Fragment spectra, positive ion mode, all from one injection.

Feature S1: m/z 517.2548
>70%: 355.2014 [C21H27N2O3+ (C6H10O5 lost)]; 517.2549 [C27H37N2O8+ precursor] | 10-30%: 337.1909 [C21H25N2O2+ (C6H12O6 lost)]; 338.1749 [C21H24NO3+ (C6H13NO5 lost)]; 499.2449 [C27H35N2O7+ (H2O lost)] | <10%: 85.0289; 109.0648; 136.0755; 162.0912 [C10H12NO+]; 176.1072; 180.1018 [C10H14NO2+]; 188.1067 [C12H14NO+]; 202.1228; 282.1476; 319.1807; 320.1649; 321.1953; 500.2287
Identity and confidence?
C27H37N2O8+; most likely C27H36N2O8 as [M+H]+. No structure assigned. Retention 4.1 min.

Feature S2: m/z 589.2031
>70%: 365.1494 [C21H21N2O4+] | 30-70%: 333.1231 [C20H17N2O3+]; 383.1600 [C21H23N2O5+]; 427.1499 [C22H23N2O7+ (C6H10O5 lost)] | 10-30%: 185.0711 [C11H9N2O+]; 313.1186 [C17H17N2O4+]; 349.1185 [C20H17N2O4+]; 351.1337 [C20H19N2O4+]; 357.1082 [C18H17N2O6+]; 381.1443 [C21H21N2O5+]; 395.1231 [C21H19N2O6+ (C7H14O6 lost)]; 543.1976 [C27H31N2O10+ (CH2O2 lost)]; 589.2010 [C28H33N2O12+ precursor] | <10%: 85.0290 [C4H5O2+]; 229.0612 [C12H9N2O3+]; 279.0769 [C16H11N2O3+]; 281.0919 [C16H13N2O3+]; 545.2131 [C27H33N2O10+ (CO2 lost)]
Best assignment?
C28H33N2O12+; most likely C28H32N2O12 as [M+H]+. No structure assigned. Retention 4.1 min.

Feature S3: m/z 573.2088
>70%: 144.0808 [C10H10N+]; 573.2077 [C28H33N2O11+ precursor] | 30-70%: 379.1288 [C21H19N2O5+ (C7H14O6 lost)]; 411.1546 [C22H23N2O6+ (C6H10O5 lost)] | 10-30%: 156.0806 [C11H10N+]; 166.0863 [C9H12NO2+]; 174.0555 [C10H8NO2+]; 200.0706 [C12H10NO2+]; 206.0809 [C11H12NO3+]; 224.0920 [C11H14NO4+]; 309.1235 [C18H17N2O3+]; 335.1418; 361.1181 [C21H17N2O4+]; 367.1636 [C18H25NO7+•]; 393.1445 [C22H21N2O5+ (C6H12O6 lost)]; 529.2195 [C27H33N2O9+ (CO2 lost)] | <10%: 317.1290 [C20H17N2O2+]; 349.1541 [C21H21N2O3+]
Best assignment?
C28H33N2O11+; most likely C28H32N2O11 as [M+H]+. No structure assigned. Retention 4.1 min.

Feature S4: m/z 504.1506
>70%: 504.1498 [C24H26NO11+ precursor] | 30-70%: 310.0707 [C17H12NO5+ (C7H14O6 lost)]; 342.0971 [C18H16NO6+ (C6H10O5 lost)] | <10%: 69.0342; 85.0290; 97.0289; 127.0387; 212.0706 [C13H10NO2+]; 214.0496; 240.0658 [C14H10NO3+]; 254.0811; 264.0650; 282.0755; 292.0607 [C17H10NO4+]; 324.0875 [C18H14NO5+ (C6H12O6 lost)]; 341.1867; 342.1863; 486.2303
Annotation?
The ion is C24H26NO11+. This ion alone may not settle the call. Retention 4.1 min.

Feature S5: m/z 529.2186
>70%: 529.2178 [C27H33N2O9+ precursor] | 10-30%: 350.1385 [C21H20NO4+ (C6H13NO5 lost)]; 367.1649 [C21H23N2O4+ (C6H10O5 lost)] | <10%: 85.0290 [C4H5O2+]; 127.0389 [C6H7O3+]; 248.1064 [C17H14NO+]; 265.1324; 272.1069 [C19H14NO+]; 297.1231 [C17H17N2O3+]; 300.1021; 317.1292 [C20H17N2O2+]; 318.1122 [C20H16NO3+]; 320.1281 [C20H18NO3+]; 332.1280 [C21H18NO3+ (C6H15NO6 lost)]; 335.1388 [C20H19N2O3+ (C7H14O6 lost)]; 349.1545 [C21H21N2O3+ (C6H12O6 lost)]; 497.1939; 512.1909 [C27H30NO9+ (NH3 lost)]
What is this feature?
C27H33N2O9+; most likely C27H32N2O9 as [M+H]+. No structure assigned. Retention 4.2 min.
Structure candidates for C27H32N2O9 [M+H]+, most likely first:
COC(=O)C1=COC(OC2OC(CO)C(O)C(O)C2O)C2CC(C3NCCc4c3[nH]c3ccccc43)=CC12, p=0.13
COC(=O)C1=COC(OC2OC(CO)C(O)C(O)C2O)C2C(C3NCCc4c3[nH]c3ccccc43)=CCC12, p=0.12
none of these, p=0.75

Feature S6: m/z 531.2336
>70%: 531.2333 [C27H35N2O9+ precursor] | 30-70%: 309.1597 [C19H21N2O2+] | 10-30%: 369.1808 [C21H25N2O4+ (C6H10O5 lost)]; 495.2126 [C27H31N2O7+ (2 H2O lost)]; 513.2234 [C27H33N2O8+ (H2O lost)] | <10%: 176.0707 [C10H10NO2+]; 180.1020 [C10H14NO2+]; 188.0708 [C11H10NO2+]; 251.1184 [C16H15N2O+]; 299.1031 [C16H15N2O4+]; 351.1703 [C21H23N2O3+ (C6H12O6 lost)]; 368.1714 [C18H26NO7+ (C9H9NO2 lost)]; 369.1429 [C17H23NO8+•]; 381.1797; 453.2023 [C25H29N2O6+ (C2H6O3 lost)]; 471.2135 [C25H31N2O7+ (C2H4O2 lost)]; 477.2009 [C24H31NO9+•]; 514.2059
Identity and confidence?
C27H35N2O9+; most likely C27H34N2O9 as [M+H]+. No structure assigned. Retention 4.2 min.

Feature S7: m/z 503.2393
>70%: 503.2393 [C26H35N2O8+ precursor] | 10-30%: 413.2070 [C23H29N2O5+ (C3H6O3 lost)]; 485.2292 [C26H33N2O7+ (H2O lost)] | <10%: 85.0289 [C4H5O2+]; 85.0654 [C5H9O+]; 133.1015 [C10H13+]; 139.1116 [C9H15O+]; 149.0964 [C10H13O+]; 173.1325 [C13H17+]; 191.1429 [C13H19O+]; 209.1538 [C13H21O2+]; 341.1869 [C20H25N2O3+ (C6H10O5 lost)]; 353.1267; 353.1850; 371.1370 [C20H21NO6+•]; 395.1953 [C20H29NO7+•]; 413.2588; 467.2172 [C26H31N2O6+ (2 H2O lost)]
Which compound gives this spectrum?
Tentative composition C26H35N2O8+. Retention 4.2 min.

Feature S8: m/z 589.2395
>70%: 166.0863 [C9H12NO2+]; 212.0706 [C13H10NO2+]; 427.1865 [C23H27N2O6+ (C6H10O5 lost)] | 30-70%: 124.0759 [C7H10NO+]; 335.1386 [C20H19N2O3+]; 377.1494 [C22H21N2O4+] | 10-30%: 200.0706 [C12H10NO2+]; 211.0625 [C13H9NO2+•]; 229.0734 [C13H11NO3+•]; 230.0813 [C13H12NO3+]; 264.1019 [C17H14NO2+]; 306.1122 [C19H16NO3+]; 353.1496 [C20H21N2O4+]; 365.1495 [C21H21N2O4+]; 367.1653 [C21H23N2O4+]; 385.1757 [C21H25N2O5+]; 395.1600 [C22H23N2O5+ (C7H14O6 lost)]; 589.2391 [C29H37N2O11+ precursor]
Which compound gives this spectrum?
C29H37N2O11+; most likely C29H36N2O11 as [M+H]+. No structure assigned. Retention 4.3 min.

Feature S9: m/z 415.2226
>70%: 415.2233 [C23H31N2O5+ precursor] | 10-30%: 174.0914 [C11H12NO+]; 383.1967 [C22H27N2O4+ (CH4O lost)] | <10%: 188.1074 [C12H14NO+]; 200.1076 [C13H14NO+]; 252.1388; 253.1414; 254.1393 [C13H20NO4+ (C10H11NO lost)]; 281.1648 [C18H21N2O+ (C5H10O4 lost)]; 324.1591; 355.2018 [C21H27N2O3+ (C2H4O2 lost)]; 365.1873 [C22H25N2O3+ (CH6O2 lost)]; 397.2120 [C23H29N2O4+ (H2O lost)]
What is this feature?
C23H31N2O5+; most likely C23H30N2O5 as [M+H]+. No structure assigned. Retention 4.3 min.
Structure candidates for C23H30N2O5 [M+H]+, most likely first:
CCC1CN2CCc3c([nH]c4cccc(OC)c34)C2(O)CC1C(=COC)C(=O)OC, p=0.18
Methyle reserpate, COC(=O)C1C2CC3c4[nH]c5cc(OC)ccc5c4CCN3CC2CC(O)C1OC, p=0.11
CCC1CN2CCc3c([nH]c4cccc(OC)c34)C2C(O)C1C(=COC)C(=O)OC (in silico), p=0.06
none of these, p=0.65

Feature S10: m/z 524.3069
>70%: 177.1637 [C13H21+] | 30-70%: 121.1013 [C9H13+] | 10-30%: 107.0858 [C8H11+]; 133.0496 [C5H9O4+]; 135.1169 [C10H15+]; 137.1324 [C10H17+]; 145.0495 [C6H9O4+]; 195.1743 [C13H23O+] | <10%: 73.0290 [C3H5O2+]; 85.0289 [C4H5O2+]; 95.0859 [C7H11+]; 97.0288 [C5H5O2+]; 115.0392 [C5H7O3+]; 127.0390 [C6H7O3+]; 149.1326 [C11H17+]; 163.0600 [C6H11O5+]; 259.0808 [C11H15O7+]; 295.1023 [C11H19O9+]
Which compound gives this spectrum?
C24H46NO11+; most likely C24H42O11 as [M+NH4]+. No structure assigned. Retention 4.4 min.

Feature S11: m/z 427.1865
>70%: 427.1860 [C23H27N2O6+ precursor] | 10-30%: 160.0757 [C10H10NO+]; 166.0863 [C9H12NO2+]; 367.1650 [C21H23N2O4+ (C2H4O2 lost)]; 385.1755 [C21H25N2O5+ (C2H2O lost)] | <10%: 124.0759 [C7H10NO+]; 146.0601 [C9H8NO+]; 180.1019 [C10H14NO2+]; 200.0705 [C12H10NO2+]; 208.0969 [C11H14NO3+]; 238.1070 [C12H16NO4+ (C11H11NO2 lost)]; 280.1179 [C14H18NO5+ (C9H9NO lost)]; 293.1284 [C18H17N2O2+ (C5H10O4 lost)]; 307.1443 [C19H19N2O2+ (C4H8O4 lost)]; 325.1545 [C19H21N2O3+ (C4H6O3 lost)]; 335.1389 [C20H19N2O3+ (C3H8O3 lost)]; 353.1493 [C20H21N2O4+ (C3H6O2 lost)]; 409.1757 [C23H25N2O5+ (H2O lost)]
What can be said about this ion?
The ion is C23H27N2O6+. Retention 4.4 min.

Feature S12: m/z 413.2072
>70%: 413.2070 [C23H29N2O5+ precursor] | 30-70%: 395.1965 [C23H27N2O4+ (H2O lost)] | 10-30%: 85.0654 [C5H9O+] | <10%: 234.0909 [C16H12NO+ (C7H17NO4 lost)]; 236.1067 [C16H14NO+ (C7H15NO4 lost)]; 251.1173; 276.1384; 292.1333; 293.1648; 303.1480; 310.1429; 311.1384; 335.1750; 353.1856 [C21H25N2O3+ (C2H4O2 lost)]; 363.1706 [C22H23N2O3+ (CH6O2 lost)]; 365.1858 [C22H25N2O3+ (CH4O2 lost)]; 370.1654; 381.1803 [C22H25N2O4+ (CH4O lost)]
Identity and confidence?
C23H29N2O5+; most likely C23H28N2O5 as [M+H]+. No structure assigned. Retention 4.4 min.

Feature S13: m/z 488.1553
>70%: 326.1021 [C18H16NO5+ (C6H10O5 lost)]; 488.1551 [C24H26NO10+ precursor] | 30-70%: 294.0760 [C17H12NO4+ (C7H14O6 lost)] | <10%: 85.0289; 97.0288; 127.0391; 196.0755 [C13H10NO+]; 198.0550; 224.0706 [C14H10NO2+]; 238.0861; 248.0708; 266.0812; 276.0653 [C17H10NO3+]; 308.0915 [C18H14NO4+ (C6H12O6 lost)]
Annotation?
The ion is C24H26NO10+. Retention 4.4 min.

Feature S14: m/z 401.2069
>70%: 401.2068 [C22H29N2O5+ precursor] | 30-70%: 214.1436 [C11H20NO3+ (C11H9NO2 lost)] | 10-30%: 188.0706 [C11H10NO2+] | <10%: 110.0967 [C7H12N+]; 130.0651; 144.0807 [C10H10N+]; 146.0600 [C9H8NO+]; 168.1020; 226.1436 [C12H20NO3+ (C10H9NO2 lost)]; 270.1336 [C13H20NO5+ (C9H9N lost)]; 272.1492 [C13H22NO5+ (C9H7N lost)]; 297.1595 [C18H21N2O2+ (C4H8O3 lost)]; 323.1748 [C20H23N2O2+ (C2H6O3 lost)]; 351.1703 [C21H23N2O3+ (CH6O2 lost)]; 355.2010 [C21H27N2O3+ (CH2O2 lost)]; 357.2171; 383.1969 [C22H27N2O4+ (H2O lost)]; 384.1808
What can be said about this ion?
The ion is C22H29N2O5+. Retention 4.5 min.

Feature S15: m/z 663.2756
>70%: 352.1544 [C21H22NO4+]; 514.2075 [C27H32NO9+ (C5H11NO4 lost)]; 646.2491 [C32H40NO13+ (NH3 lost)]; 663.2745 [C32H43N2O13+ precursor] | 30-70%: 73.0291 [C3H5O2+]; 144.0807 [C10H10N+]; 334.1438 [C21H20NO3+]; 340.1541 [C20H22NO4+]; 369.1808 [C21H25N2O4+] | 10-30%: 97.0289 [C5H5O2+]; 115.0392 [C5H7O3+]; 165.0544 [C9H9O3+]; 282.1122 [C17H16NO3+]; 308.1285 [C19H18NO3+]; 320.1270; 322.1432 [C20H20NO3+]; 351.1703 [C21H23N2O3+]; 531.2324 [C24H37NO12+•]
Annotation?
C32H43N2O13+; most likely C32H42N2O13 as [M+H]+. No structure assigned. Retention 4.5 min.

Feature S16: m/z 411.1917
>70%: 411.1913 [C23H27N2O5+ precursor] | 10-30%: 172.0756 [C11H10NO+]; 351.1703 [C21H23N2O3+ (C2H4O2 lost)] | <10%: 160.0758 [C10H10NO+]; 166.0862 [C9H12NO2+]; 173.0836 [C11H11NO+•]; 174.0914 [C11H12NO+]; 180.1017 [C10H14NO2+]; 186.0914 [C12H12NO+]; 192.1022 [C11H14NO2+]; 204.1022 [C12H14NO2+]; 238.1243; 240.1395 [C16H18NO+ (C7H9NO4 lost)]; 291.1493 [C19H19N2O+ (C4H8O4 lost)]; 319.1442 [C20H19N2O2+ (C3H8O3 lost)]; 322.1429; 337.1555 [C20H21N2O3+ (C3H6O2 lost)]; 339.1697 [C20H23N2O3+ (C3H4O2 lost)]
Identity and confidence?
C23H27N2O5+; most likely C23H26N2O5 as [M+H]+. No structure assigned. Retention 4.6 min.

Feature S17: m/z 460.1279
>70%: 298.0743 [C13H16NO5S+ (C6H10O5 lost)] | 30-70%: 228.0324 [C9H10NO4S+]; 252.0688 [C12H14NO3S+] | 10-30%: 124.0395 [C6H6NO2+] | <10%: 85.0289; 132.0118; 149.0599; 182.0270; 224.0738; 230.0483; 234.0584; 280.0634 [C13H14NO4S+ (C6H12O6 lost)]
Best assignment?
C19H26NO10S+; most likely C19H25NO10S as [M+H]+. No structure assigned. Retention 4.6 min.
Structure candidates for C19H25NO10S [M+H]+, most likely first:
C=CC1C(OC2OC(CO)C(O)C(O)C2O)OC=C2C(=O)N3C(CC21)SCC3C(=O)O (in silico), p=0.22
none of these, p=0.78

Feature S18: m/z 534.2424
>70%: 517.2160 [C20H34N6O8P+ (NH3 lost)] | 30-70%: 534.2415 [C20H37N7O8P+ precursor] | 10-30%: 337.1538; 353.1564 [C14H21N6O5+ (C6H16NO3P lost)]; 354.1598; 355.1633 [C13H28N2O7P+ (C7H9N5O lost)] | <10%: 85.0291 [C4H5O2+]; 144.0807 [C10H10N+]; 145.0843; 165.0549; 283.1156; 284.1211; 285.1234; 335.1464 [C14H19N6O4+ (C6H18NO4P lost)]; 336.1494; 341.1576 [C13H21N6O5+ (C7H16NO3P lost)]; 343.1633 [C12H28N2O7P+ (C8H9N5O lost)]; 371.1873
Annotation?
Level 4: C20H37N7O8P+. Retention 4.7 min.

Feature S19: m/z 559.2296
>70%: 559.2286 [C28H35N2O10+ precursor] | 30-70%: 397.1757 [C22H25N2O5+ (C6H10O5 lost)]; 476.1917 [C24H30NO9+ (C4H5NO lost)] | 10-30%: 120.0810 [C8H10N+]; 314.1387 [C18H20NO4+]; 379.1653 [C22H23N2O4+ (C6H12O6 lost)] | <10%: 132.0809 [C9H10N+]; 139.0390 [C7H7O3+]; 212.1067; 251.1179 [C16H15N2O+]; 259.0833; 260.0919 [C14H14NO4+]; 262.1071 [C14H16NO4+]; 277.1336 [C18H17N2O+]; 296.1284 [C18H18NO3+]; 347.1389 [C21H19N2O3+]; 365.1496 [C21H21N2O4+ (C7H14O6 lost)]; 380.1489 [C22H22NO5+ (C6H13NO5 lost)]
What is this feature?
C28H35N2O10+; most likely C28H34N2O10 as [M+H]+. No structure assigned. Retention 4.7 min.

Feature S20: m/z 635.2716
>70%: 269.1284 [C16H17N2O2+]; 287.1389 [C16H19N2O3+] | 30-70%: 331.1287 [C17H19N2O5+] | 10-30%: 164.0706 [C9H10NO2+]; 241.1335 [C15H17N2O+]; 303.1340 [C16H19N2O4+]; 315.1338 [C17H19N2O4+]; 617.2610 [C33H37N4O8+ (H2O lost)] | <10%: 124.0759 [C7H10NO+]; 136.0757 [C8H10NO+]; 160.0756; 199.1231 [C13H15N2+]; 227.1172; 259.1444; 285.1233 [C16H17N2O3+]; 297.1233 [C17H17N2O3+]; 599.2487; 635.2690 [C33H39N4O9+ precursor]
Which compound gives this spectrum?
C33H39N4O9+; most likely C33H38N4O9 as [M+H]+. No structure assigned. Likely class: Tetrapyrroles and derivatives. Retention 4.8 min.

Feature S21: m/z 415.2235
>70%: 397.2122 [C23H29N2O4+ (H2O lost)] | 30-70%: 337.1909 [C21H25N2O2+ (C2H6O3 lost)] | 10-30%: 295.1804 [C19H23N2O+ (C4H8O4 lost)]; 341.1858 [C20H25N2O3+ (C3H6O2 lost)] | <10%: 110.0967; 152.0706; 164.0708 [C9H10NO2+]; 174.1278; 186.1278 [C13H16N+]; 200.1440; 227.0940; 228.1017; 240.1021; 309.1599; 309.1962; 320.1647; 322.1677; 383.1980
Best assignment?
C23H31N2O5+; most likely C23H30N2O5 as [M+H]+. No structure assigned. Retention 4.8 min.
Structure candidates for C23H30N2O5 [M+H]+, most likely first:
19(S)-Hydroxyconopharyngine, COC(=O)C12CC3CC(C(C)O)C1N(CCc1c2[nH]c2cc(OC)c(OC)cc12)C3, p=0.18
3-hydroxy-conopharyngine, CCC1CC2CC3(C(=O)OC)c4[nH]c5cc(OC)c(OC)cc5c4CCN(C2O)C13, p=0.03
none of these, p=0.79

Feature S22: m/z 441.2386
>70%: 339.1703 [C20H23N2O3+ (C5H10O2 lost)] | 30-70%: 441.2385 [C25H33N2O5+ precursor] | 10-30%: 367.1647 [C21H23N2O4+ (C4H10O lost)] | <10%: 210.0555; 236.1076; 248.1068; 262.1219; 264.1024 [C17H14NO2+ (C8H19NO3 lost)]; 274.1228; 279.1492 [C18H19N2O+ (C7H14O4 lost)]; 296.1280 [C18H18NO3+ (C7H15NO2 lost)]; 307.1442 [C19H19N2O2+ (C6H14O3 lost)]; 310.1433; 322.1444; 335.1389; 349.1543; 400.1960; 423.2273 [C25H31N2O4+ (H2O lost)]
Annotation?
The ion is C25H33N2O5+. Retention 4.8 min.

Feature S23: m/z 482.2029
>70%: 320.1492 [C17H22NO5+ (C6H10O5 lost)] | 30-70%: 153.1273 [C10H17O+]; 232.0970 [C13H14NO3+]; 276.1594 [C16H22NO3+]; 284.1274; 302.1387 [C17H20NO4+ (C6H12O6 lost)] | 10-30%: 85.0289 [C4H5O2+]; 214.1223 [C14H16NO+] | <10%: 95.0864 [C7H11+]; 97.0293 [C5H5O2+]; 127.0396 [C6H7O3+]; 135.1175 [C10H15+]; 145.0504 [C6H9O4+]; 151.0397 [C8H7O3+]; 199.1224; 231.1384 [C15H19O2+]; 258.1495 [C16H20NO2+]; 441.2375
Annotation?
C23H32NO10+; most likely C23H31NO10 as [M+H]+. No structure assigned. Likely class: Prenol lipids. Retention 4.9 min.
Structure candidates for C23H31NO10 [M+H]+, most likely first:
C=CC1C(OC2OC(CO)C(O)C(O)C2O)OC=C(C(=O)O)C1C=CC1=CC=CN(CCO)C1, p=0.48
none of these, p=0.52

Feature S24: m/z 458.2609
>70%: 147.1379 [C8H19O2+] | 30-70%: 63.0448 [C2H7O2+]; 73.0291 [C3H5O2+]; 85.0290 [C4H5O2+]; 97.0288 [C5H5O2+]; 115.0393 [C5H7O3+]; 127.0391 [C6H7O3+]; 133.0496 [C5H9O4+]; 145.0496 [C6H9O4+] | 10-30%: 69.0342 [C4H5O+]; 85.1017 [C6H13+]; 163.0602 [C6H11O5+]; 241.0706 [C11H13O6+]; 259.0811; 356.1686 | <10%: 57.0343 [C3H5O+]; 61.0292 [C2H5O2+]; 223.0599 [C11H11O5+]
Which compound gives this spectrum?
C19H40NO11+; most likely C19H36O11 as [M+NH4]+. No structure assigned. Retention 4.9 min.
Structure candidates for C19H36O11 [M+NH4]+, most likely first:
CCCCCCOCCOC1OC(COC2OCC(O)C(O)C2O)C(O)C(O)C1O (in silico), p=0.10
none of these, p=0.90

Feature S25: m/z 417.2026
>70%: 385.1756 [C21H25N2O5+ (CH4O lost)] | 30-70%: 144.0808 [C10H10N+]; 356.1490 [C20H22NO5+ (C2H7NO lost)]; 367.1653 [C21H23N2O4+ (CH6O2 lost)]; 368.1494 [C21H22NO5+ (CH7NO lost)]; 399.1916 [C22H27N2O5+ (H2O lost)]; 400.1754 [C22H26NO6+ (NH3 lost)]; 417.2021 [C22H29N2O6+ precursor] | 10-30%: 167.0702 [C9H11O3+]; 181.0494 [C9H9O4+]; 199.0602 [C9H11O5+]; 199.0866 [C12H11N2O+]; 290.1182 [C19H16NO2+ (C3H13NO4 lost)]; 323.1380; 324.1599 [C20H22NO3+ (C2H7NO3 lost)]; 335.1389 [C20H19N2O3+ (C2H10O3 lost)] | <10%: 191.0706 [C11H11O3+]; 324.1227 [C19H18NO4+ (C3H11NO2 lost)]
Best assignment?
C22H29N2O6+; most likely C22H28N2O6 as [M+H]+. No structure assigned. Retention 5.1 min.

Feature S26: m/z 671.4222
>70%: 293.2838 [C20H37O+] | 30-70%: 95.0860 [C7H11+]; 109.1015 [C8H13+]; 123.1170 [C9H15+]; 149.1326 [C11H17+]; 275.2733 [C20H35+] | 10-30%: 81.0704 [C6H9+]; 83.0860 [C6H11+]; 85.0290 [C4H5O2+]; 97.1017 [C7H13+]; 111.1171 [C8H15+]; 125.1326 [C9H17+]; 137.1324 [C10H17+]; 145.0497 [C6H9O4+]; 151.1481 [C11H19+]; 163.1483 [C12H19+]; 167.1430 [C11H19O+]; 311.2944 [C20H39O2+]
Identity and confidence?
C32H63O14+; most likely C32H62O14 as [M+H]+. No structure assigned. Retention 5.1 min.

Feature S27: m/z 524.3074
>70%: 213.1848 [C13H25O2+] | 30-70%: 85.0290 [C4H5O2+]; 195.1744 [C13H23O+] | 10-30%: 73.0290 [C3H5O2+]; 97.0288 [C5H5O2+]; 115.0393 [C5H7O3+]; 127.0391 [C6H7O3+]; 133.0496 [C5H9O4+]; 145.0496 [C6H9O4+] | <10%: 69.0342 [C4H5O+]; 71.0498 [C4H7O+]; 109.1015 [C8H13+]; 139.1117 [C9H15O+]; 157.1222 [C9H17O2+]; 163.0601 [C6H11O5+]; 223.0597 [C11H11O5+]; 241.0709 [C11H13O6+]; 259.0811 [C11H15O7+]
Best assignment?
C24H46NO11+; most likely C24H42O11 as [M+NH4]+. No structure assigned. Retention 5.1 min.

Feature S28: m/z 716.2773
>70%: 193.0860 [C11H13O3+]; 211.0965 [C11H15O4+] | 30-70%: 179.0704 [C10H11O3+] | 10-30%: 161.0598 [C10H9O2+]; 197.0808 [C10H13O4+] | <10%: 81.0708; 85.0293; 109.0655; 133.0648 [C9H9O+]; 135.0814; 147.0441 [C9H7O2+]; 151.0754 [C9H11O2+]; 163.0396; 165.0544 [C9H9O3+]; 165.0916; 169.0861; 183.1025; 323.1118 [C16H19O7+]
Annotation?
C32H46NO17+; most likely C32H42O17 as [M+NH4]+. No structure assigned. Likely class: Prenol lipids. Retention 5.1 min.

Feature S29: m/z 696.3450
>70%: 127.0391 [C6H7O3+]; 145.0496 [C6H9O4+]; 163.0602 [C6H11O5+] | 30-70%: 85.0290 [C4H5O2+]; 103.0393 [C4H7O3+]; 271.0809 [C12H15O7+]; 307.1022 [C12H19O9+] | 10-30%: 97.0289 [C5H5O2+]; 109.0285 [C6H5O2+]; 193.1590 [C13H21O+]; 289.0919 [C12H17O8+] | <10%: 99.0447; 121.1018; 166.0859; 187.0606 [C8H11O5+]; 205.0713 [C8H13O6+]; 211.1693 [C13H23O2+]; 253.0698
What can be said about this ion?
C31H54NO16+; most likely C31H50O16 as [M+NH4]+. No structure assigned. Retention 5.1 min.

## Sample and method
Species: Hedera canariensis
Acquired on: Orbitrap Fusion
Setting: botanical garden, adult live plants
Material: leaf
Project: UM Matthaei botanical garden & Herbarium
